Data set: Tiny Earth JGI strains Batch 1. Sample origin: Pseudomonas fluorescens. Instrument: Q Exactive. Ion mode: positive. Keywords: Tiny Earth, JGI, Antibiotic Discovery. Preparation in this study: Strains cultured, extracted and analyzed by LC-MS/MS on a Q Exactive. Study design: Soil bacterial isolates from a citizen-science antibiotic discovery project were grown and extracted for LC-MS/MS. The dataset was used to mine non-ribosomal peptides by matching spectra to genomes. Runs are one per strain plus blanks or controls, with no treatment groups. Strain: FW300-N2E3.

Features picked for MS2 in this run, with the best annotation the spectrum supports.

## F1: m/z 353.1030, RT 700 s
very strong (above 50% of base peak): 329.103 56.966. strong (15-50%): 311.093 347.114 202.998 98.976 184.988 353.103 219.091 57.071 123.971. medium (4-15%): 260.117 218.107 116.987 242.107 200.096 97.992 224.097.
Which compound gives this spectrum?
Not annotated.

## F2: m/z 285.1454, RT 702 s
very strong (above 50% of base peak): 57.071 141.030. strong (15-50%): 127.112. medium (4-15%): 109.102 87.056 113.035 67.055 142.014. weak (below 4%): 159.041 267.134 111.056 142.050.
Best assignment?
The ion is C13H21N2O5+.
Assigned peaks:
  57.071 C4H9+
  67.055 C5H7+
  87.056 C3H7N2O+
  109.102 C8H13+
  113.035 C4H5N2O2+
  127.112 C8H15O+
  141.030 C5H5N2O3+
  142.014 C5H4NO4+

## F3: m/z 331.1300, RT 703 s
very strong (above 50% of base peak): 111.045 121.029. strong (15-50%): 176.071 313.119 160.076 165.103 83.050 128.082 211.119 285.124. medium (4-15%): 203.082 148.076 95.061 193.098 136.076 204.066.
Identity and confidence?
C17H19N2O5+; most likely C17H18N2O5 as [M+H]+. No structure assigned.
Assigned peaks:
  83.050 C5H7O+
  95.061 C5H7N2+
  111.045 C6H7O2+
  121.029 C7H5O2+
  136.076 C8H10NO+
  148.076 C9H10NO+
  160.076 C10H10NO+
  165.103 C9H13N2O+
  176.071 C10H10NO2+
  193.098 C10H13N2O2+
  203.082 C11H11N2O2+
  204.066 C11H10NO3+
  285.124 C16H17N2O3+ (loss of CH2O2)
  313.119 C17H17N2O4+ (loss of H2O)

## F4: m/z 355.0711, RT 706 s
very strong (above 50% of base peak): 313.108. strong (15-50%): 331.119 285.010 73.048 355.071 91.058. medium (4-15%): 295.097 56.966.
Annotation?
Not annotated.

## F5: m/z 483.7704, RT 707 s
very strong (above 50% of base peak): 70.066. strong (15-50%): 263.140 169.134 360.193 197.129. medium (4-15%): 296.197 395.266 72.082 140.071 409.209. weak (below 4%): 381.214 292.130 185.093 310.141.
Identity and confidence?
No confident match or formula.

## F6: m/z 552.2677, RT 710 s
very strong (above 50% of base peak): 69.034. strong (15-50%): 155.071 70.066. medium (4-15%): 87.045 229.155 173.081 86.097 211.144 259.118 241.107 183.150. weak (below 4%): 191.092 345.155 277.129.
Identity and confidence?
The ion is C24H42NO13+.
Assigned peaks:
  69.034 C4H5O+
  87.045 C4H7O2+
  155.071 C8H11O3+
  173.081 C8H13O4+
  241.107 C12H17O5+
  259.118 C12H19O6+

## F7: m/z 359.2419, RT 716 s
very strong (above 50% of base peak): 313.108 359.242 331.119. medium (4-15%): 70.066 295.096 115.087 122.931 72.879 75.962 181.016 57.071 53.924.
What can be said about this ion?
Not annotated.

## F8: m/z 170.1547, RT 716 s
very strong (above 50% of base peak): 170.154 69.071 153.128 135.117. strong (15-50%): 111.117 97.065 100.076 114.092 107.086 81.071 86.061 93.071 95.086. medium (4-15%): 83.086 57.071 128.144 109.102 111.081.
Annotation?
The ion is C10H20NO+.
Assigned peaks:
  57.071 C4H9+
  69.071 C5H9+
  81.071 C6H9+ (loss of C4H11NO)
  83.086 C6H11+ (loss of C4H9NO)
  86.061 C4H8NO+ (loss of C6H12)
  93.071 C7H9+ (loss of C3H11NO)
  95.086 C7H11+ (loss of C3H9NO)
  97.065 C6H9O+ (loss of C4H11N)
  100.076 C5H10NO+ (loss of C5H10)
  107.086 C8H11+ (loss of C2H9NO)
  109.102 C8H13+ (loss of C2H7NO)
  111.081 C7H11O+ (loss of C3H9N)
  111.117 C8H15+ (loss of C2H5NO)
  114.092 C6H12NO+ (loss of C4H8)
  128.144 C8H18N+ (loss of C2H2O)
  135.117 C10H15+ (loss of H2O + NH3)
  153.128 C10H17O+ (loss of NH3)
  170.154 C10H20NO+ precursor

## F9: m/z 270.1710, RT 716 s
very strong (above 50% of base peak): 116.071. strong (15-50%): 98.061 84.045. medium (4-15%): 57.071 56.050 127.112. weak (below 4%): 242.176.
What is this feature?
The ion is C14H24NO4+. Likely class: Carboxylic acids and derivatives.
Assigned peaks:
  56.050 C3H6N+
  57.071 C4H9+
  84.045 C4H6NO+
  98.061 C5H8NO+
  116.071 C5H10NO2+
  127.112 C8H15O+

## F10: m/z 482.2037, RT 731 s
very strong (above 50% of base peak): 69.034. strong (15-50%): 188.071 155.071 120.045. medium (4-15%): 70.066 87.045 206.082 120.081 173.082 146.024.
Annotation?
The ion is C23H32NO10+.
Assigned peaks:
  69.034 C4H5O+
  70.066 C4H8N+
  87.045 C4H7O2+
  120.045 C7H6NO+
  120.081 C8H10N+
  155.071 C8H11O3+
  173.082 C8H13O4+
  188.071 C11H10NO2+
  206.082 C11H12NO3+

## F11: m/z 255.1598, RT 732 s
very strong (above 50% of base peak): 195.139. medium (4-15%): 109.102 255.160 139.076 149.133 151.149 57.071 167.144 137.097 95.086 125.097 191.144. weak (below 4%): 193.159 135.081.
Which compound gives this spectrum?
The ion is C14H23O4+.
Assigned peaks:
  57.071 C4H9+
  95.086 C7H11+
  109.102 C8H13+
  125.097 C8H13O+
  137.097 C9H13O+
  139.076 C8H11O2+
  149.133 C11H17+
  151.149 C11H19+
  167.144 C11H19O+ (loss of C3H4O3)
  191.144 C13H19O+ (loss of CH2O2 + H2O)
  195.139 C12H19O2+ (loss of C2H4O2)
  255.160 C14H23O4+ precursor

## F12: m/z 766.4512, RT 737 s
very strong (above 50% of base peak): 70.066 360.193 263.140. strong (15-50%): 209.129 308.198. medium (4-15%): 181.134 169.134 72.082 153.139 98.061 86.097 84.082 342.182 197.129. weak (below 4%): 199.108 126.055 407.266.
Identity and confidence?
C40H60N7O8+; most likely C40H59N7O8 as [M+H]+. No structure assigned.
Assigned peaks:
  70.066 C4H8N+
  72.082 C4H10N+
  84.082 C5H10N+
  86.097 C5H12N+
  98.061 C5H8NO+
  153.139 C9H17N2+
  169.134 C9H17N2O+
  181.134 C10H17N2O+
  197.129 C10H17N2O2+
  209.129 C11H17N2O2+
  263.140 C14H19N2O3+
  308.198 C16H26N3O3+
  360.193 C19H26N3O4+

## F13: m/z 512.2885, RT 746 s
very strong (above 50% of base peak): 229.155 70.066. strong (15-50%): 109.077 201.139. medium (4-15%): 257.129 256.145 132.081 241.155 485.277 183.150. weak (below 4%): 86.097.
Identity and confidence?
C27H38N5O5+; most likely C27H37N5O5 as [M+H]+. No structure assigned.
Assigned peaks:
  70.066 C4H8N+
  109.077 C6H9N2+
  132.081 C9H10N+
  183.150 C10H19N2O+
  201.139 C13H17N2+
  229.155 C11H21N2O3+
  241.155 C12H21N2O3+
  256.145 C15H18N3O+
  257.129 C15H17N2O2+
  485.277 C26H37N4O5+ (loss of HCN)

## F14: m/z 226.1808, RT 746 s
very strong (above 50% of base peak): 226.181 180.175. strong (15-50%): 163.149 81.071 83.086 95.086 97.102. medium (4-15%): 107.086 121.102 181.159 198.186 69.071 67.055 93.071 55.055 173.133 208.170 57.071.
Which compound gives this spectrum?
The ion is C13H24NO2+.
Assigned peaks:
  55.055 C4H7+
  57.071 C4H9+
  67.055 C5H7+
  69.071 C5H9+
  81.071 C6H9+
  83.086 C6H11+
  93.071 C7H9+
  95.086 C7H11+
  97.102 C7H13+
  107.086 C8H11+
  121.102 C9H13+
  163.149 C12H19+ (loss of CH5NO2)
  173.133 C13H17+ (loss of 2 H2O + NH3)
  180.175 C12H22N+ (loss of CH2O2)
  181.159 C12H21O+ (loss of CH3NO)
  198.186 C12H24NO+ (loss of CO)
  208.170 C13H22NO+ (loss of H2O)
  226.181 C13H24NO2+ precursor
Structure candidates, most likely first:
  13-amino-13-oxotridecanoic acid, NC(=O)CCCCCCCCCCCC(=O)O as [M+H-H2O]+ (in silico) (0.09)
  azacyclotetradecane-2,14-dione, O=C1CCCCCCCCCCCC(=O)N1 as [M+H]+ (0.03)
  12-(methylamino)-12-oxododecanoic acid, CNC(=O)CCCCCCCCCCC(=O)O as [M+H-H2O]+ (0.03)
  not listed (0.85)

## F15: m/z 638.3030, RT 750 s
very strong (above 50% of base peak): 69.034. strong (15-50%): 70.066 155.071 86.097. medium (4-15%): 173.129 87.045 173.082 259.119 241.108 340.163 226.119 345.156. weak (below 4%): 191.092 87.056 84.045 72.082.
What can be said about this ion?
The ion is C28H48NO15+. This ion alone may not settle the call.
Assigned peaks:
  69.034 C4H5O+
  87.045 C4H7O2+
  155.071 C8H11O3+
  173.082 C8H13O4+
  241.108 C12H17O5+
  259.119 C12H19O6+
  345.156 C16H25O8+

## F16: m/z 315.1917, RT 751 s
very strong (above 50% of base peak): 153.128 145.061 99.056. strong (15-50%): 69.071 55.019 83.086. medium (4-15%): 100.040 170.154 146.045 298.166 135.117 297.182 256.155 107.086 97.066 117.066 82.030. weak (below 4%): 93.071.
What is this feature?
Level 3: related to the [M+H]+ ion of 3-hydroxydecanoyl asparagine, CCCCCCCC(O)CC(=O)NC(CC(N)=O)C(=O)O, with +C (+12.0000 Da). (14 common, 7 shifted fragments) Formula C15H26N2O5, [M+H]+. The formula is firmer than the structure.
Assigned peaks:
  69.071 C5H9+
  82.030 C4H4NO+
  83.086 C6H11+
  93.071 C7H9+
  97.066 C6H9O+
  99.056 C4H7N2O+
  100.040 C4H6NO2+
  107.086 C8H11+
  135.117 C10H15+
  145.061 C5H9N2O3+
  153.128 C10H17O+
  170.154 C10H20NO+
  297.182 C15H25N2O4+ (loss of H2O)
  298.166 C15H24NO5+ (loss of NH3)

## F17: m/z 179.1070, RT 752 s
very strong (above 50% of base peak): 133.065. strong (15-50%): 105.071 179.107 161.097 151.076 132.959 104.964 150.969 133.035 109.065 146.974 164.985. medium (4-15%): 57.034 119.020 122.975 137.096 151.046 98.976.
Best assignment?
C11H15O2+; most likely C11H14O2 as [M+H]+. No structure assigned.
Assigned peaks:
  57.034 C3H5O+
  105.071 C8H9+ (loss of C3H6O2)
  109.065 C7H9O+ (loss of C4H6O)
  133.065 C9H9O+ (loss of C2H6O)
  137.096 C9H13O+ (loss of C2H2O)
  151.076 C9H11O2+ (loss of C2H4)
  161.097 C11H13O+ (loss of H2O)
  179.107 C11H15O2+ precursor

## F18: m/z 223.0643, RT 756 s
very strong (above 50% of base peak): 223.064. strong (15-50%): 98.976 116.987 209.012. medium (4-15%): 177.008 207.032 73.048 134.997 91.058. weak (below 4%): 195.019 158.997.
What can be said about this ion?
Unknown.

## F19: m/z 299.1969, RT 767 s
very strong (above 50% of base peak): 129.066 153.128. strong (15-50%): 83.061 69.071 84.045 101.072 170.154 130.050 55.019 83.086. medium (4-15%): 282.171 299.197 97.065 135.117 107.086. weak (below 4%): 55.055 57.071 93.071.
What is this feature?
C15H27N2O4+; most likely C15H26N2O4 as [M+H]+. No structure assigned. Likely class: Carboxylic acids and derivatives.
Assigned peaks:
  55.019 C3H3O+
  69.071 C5H9+
  83.061 C4H7N2+
  83.086 C6H11+
  84.045 C4H6NO+
  97.065 C6H9O+
  101.072 C4H9N2O+
  107.086 C8H11+
  129.066 C5H9N2O2+
  130.050 C5H8NO3+
  135.117 C10H15+
  153.128 C10H17O+
  170.154 C10H20NO+
  282.171 C15H24NO4+ (loss of NH3)
  299.197 C15H27N2O4+ precursor

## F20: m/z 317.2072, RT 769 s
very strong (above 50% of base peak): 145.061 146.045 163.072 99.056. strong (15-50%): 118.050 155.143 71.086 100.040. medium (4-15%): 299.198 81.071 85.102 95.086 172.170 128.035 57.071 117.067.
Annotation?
C15H29N2O5+; most likely C15H28N2O5 as [M+H]+. No structure assigned. Likely class: Carboxylic acids and derivatives.
Assigned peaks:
  57.071 C4H9+
  71.086 C5H11+
  81.071 C6H9+
  85.102 C6H13+
  95.086 C7H11+
  99.056 C4H7N2O+
  100.040 C4H6NO2+
  117.067 C4H9N2O2+
  118.050 C4H8NO3+
  128.035 C5H6NO3+
  145.061 C5H9N2O3+
  146.045 C5H8NO4+
  155.143 C10H19O+
  163.072 C5H11N2O4+
  172.170 C10H22NO+
  299.198 C15H27N2O4+ (loss of H2O)
Structure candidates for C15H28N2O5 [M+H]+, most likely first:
  CCCCCCCCCC(=O)NC(CC(O)C(N)=O)C(=O)O (in silico) (0.15)
  not listed (0.85)

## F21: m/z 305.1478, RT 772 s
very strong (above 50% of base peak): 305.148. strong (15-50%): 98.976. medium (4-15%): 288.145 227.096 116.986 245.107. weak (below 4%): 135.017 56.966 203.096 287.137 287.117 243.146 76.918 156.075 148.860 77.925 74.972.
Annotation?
Unassigned.

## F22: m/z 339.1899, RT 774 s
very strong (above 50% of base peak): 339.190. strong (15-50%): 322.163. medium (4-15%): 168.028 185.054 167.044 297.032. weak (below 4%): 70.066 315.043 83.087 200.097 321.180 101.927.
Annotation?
C15H28N2NaO5+; most likely C15H28N2O5 as [M+Na]+. No structure assigned.
Assigned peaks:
  70.066 C4H8N+
  83.087 C6H11+
  167.044 C5H8N2NaO3+
  168.028 C5H7NNaO4+
  185.054 C5H10N2NaO4+
  321.180 C15H26N2NaO4+ (loss of H2O)
  322.163 C15H25NNaO5+ (loss of NH3)
  339.190 C15H28N2NaO5+ precursor
Structure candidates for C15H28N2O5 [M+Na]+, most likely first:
  CCCCCCCCCC(=O)NC(C(=O)O)C(O)CC(N)=O (in silico) (0.16)
  CCCCCCCCCC(=O)NC(CC(O)C(N)=O)C(=O)O (in silico) (0.05)
  not listed (0.79)

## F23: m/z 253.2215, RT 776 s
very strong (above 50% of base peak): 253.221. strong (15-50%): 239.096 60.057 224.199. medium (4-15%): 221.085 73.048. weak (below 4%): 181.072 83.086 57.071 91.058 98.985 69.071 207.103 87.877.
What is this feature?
No annotation.

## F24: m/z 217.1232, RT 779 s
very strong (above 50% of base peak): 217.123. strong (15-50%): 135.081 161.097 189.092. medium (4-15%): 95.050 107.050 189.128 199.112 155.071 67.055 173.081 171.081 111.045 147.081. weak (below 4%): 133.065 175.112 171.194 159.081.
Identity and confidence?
The ion is C14H17O2+.
Assigned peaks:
  67.055 C5H7+
  95.050 C6H7O+
  107.050 C7H7O+
  111.045 C6H7O2+
  133.065 C9H9O+ (loss of C5H8O)
  135.081 C9H11O+ (loss of C5H6O)
  147.081 C10H11O+ (loss of C4H6O)
  159.081 C11H11O+ (loss of C3H6O)
  161.097 C11H13O+ (loss of C3H4O)
  171.081 C12H11O+ (loss of C2H6O)
  175.112 C12H15O+ (loss of C2H2O)
  189.092 C12H13O2+ (loss of C2H4)
  189.128 C13H17O+ (loss of CO)
  199.112 C14H15O+ (loss of H2O)
  217.123 C14H17O2+ precursor

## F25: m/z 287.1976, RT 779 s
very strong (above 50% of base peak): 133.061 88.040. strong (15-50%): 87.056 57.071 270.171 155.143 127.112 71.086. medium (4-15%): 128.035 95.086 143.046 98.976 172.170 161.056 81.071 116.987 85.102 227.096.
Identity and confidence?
C14H27N2O4+; most likely C14H26N2O4 as [M+H]+. No structure assigned. Likely class: Carboxylic acids and derivatives.
Assigned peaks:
  57.071 C4H9+
  71.086 C5H11+
  81.071 C6H9+
  85.102 C6H13+
  87.056 C3H7N2O+
  88.040 C3H6NO2+
  95.086 C7H11+
  127.112 C8H15O+
  128.035 C5H6NO3+
  133.061 C4H9N2O3+
  143.046 C5H7N2O3+
  155.143 C10H19O+
  161.056 C5H9N2O4+
  172.170 C10H22NO+
  270.171 C14H24NO4+ (loss of NH3)
Structure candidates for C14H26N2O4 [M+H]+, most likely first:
  Asn-C10:0, CCCCCCCCCC(=O)NC(CC(N)=O)C(=O)O (in silico) (0.11)
  2-amino-4-(decanoylamino)-4-oxobutanoic acid, CCCCCCCCCC(=O)NC(=O)CC(N)C(=O)O (0.03)
  not listed (0.86)

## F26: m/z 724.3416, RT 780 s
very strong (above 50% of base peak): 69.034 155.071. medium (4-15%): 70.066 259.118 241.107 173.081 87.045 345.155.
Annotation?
C32H54NO17+; most likely C32H50O17 as [M+NH4]+. No structure assigned.
Assigned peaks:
  69.034 C4H5O+
  87.045 C4H7O2+
  155.071 C8H11O3+
  173.081 C8H13O4+
  241.107 C12H17O5+
  259.118 C12H19O6+
  345.155 C16H25O8+
Structure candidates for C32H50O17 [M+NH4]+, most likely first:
  CC(O)CC(=O)OC(C)CC(=O)OC(C)CC(=O)OC(C)CC(=O)OC(C)CC(=O)OC(C)CC(=O)OC(C)CC(=O)OC(C)CC(=O)O (in silico) (0.23)
  not listed (0.77)

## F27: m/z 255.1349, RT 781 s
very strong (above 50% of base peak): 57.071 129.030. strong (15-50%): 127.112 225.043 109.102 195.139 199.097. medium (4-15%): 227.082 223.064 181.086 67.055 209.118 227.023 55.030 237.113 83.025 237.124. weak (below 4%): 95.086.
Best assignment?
C12H19N2O4+; most likely C12H18N2O4 as [M+H]+. No structure assigned.
Assigned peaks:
  55.030 C2H3N2+
  57.071 C4H9+
  67.055 C5H7+
  83.025 C3H3N2O+
  109.102 C8H13+
  127.112 C8H15O+
  129.030 C4H5N2O3+
  181.086 C10H13O3+ (loss of C2H6N2O)
  199.097 C10H15O4+ (loss of C2H4N2)
  237.124 C12H17N2O3+ (loss of H2O)

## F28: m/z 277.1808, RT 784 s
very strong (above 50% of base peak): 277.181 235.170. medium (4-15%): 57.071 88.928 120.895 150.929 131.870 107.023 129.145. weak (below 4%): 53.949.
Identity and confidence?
The ion is C17H25O3+.
Assigned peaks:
  57.071 C4H9+
  235.170 C15H23O2+ (loss of C2H2O)
  277.181 C17H25O3+ precursor
Structure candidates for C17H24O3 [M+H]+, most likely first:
  (2,6-ditert-butyl-4-formylphenyl) acetate, CC(=O)Oc1c(C(C)(C)C)cc(C=O)cc1C(C)(C)C (0.08)
  (2,4-ditert-butyl-6-formylphenyl) acetate, CC(=O)Oc1c(C=O)cc(C(C)(C)C)cc1C(C)(C)C (0.05)
  C=C(C)Cc1c(O)cc(C(C)(C)C)c(OC(C)=O)c1C (0.05)
  not listed (0.82)

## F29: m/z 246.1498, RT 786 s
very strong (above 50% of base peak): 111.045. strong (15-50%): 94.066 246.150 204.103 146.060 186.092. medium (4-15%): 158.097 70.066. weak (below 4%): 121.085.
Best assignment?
C15H20NO2+; most likely C15H19NO2 as [M+H]+. No structure assigned.
Assigned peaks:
  70.066 C4H8N+
  94.066 C6H8N+
  111.045 C6H7O2+
  146.060 C9H8NO+
  158.097 C11H12N+ (loss of C4H8O2)
  186.092 C12H12NO+ (loss of C3H8O)
  204.103 C12H14NO2+ (loss of C3H6)
  246.150 C15H20NO2+ precursor
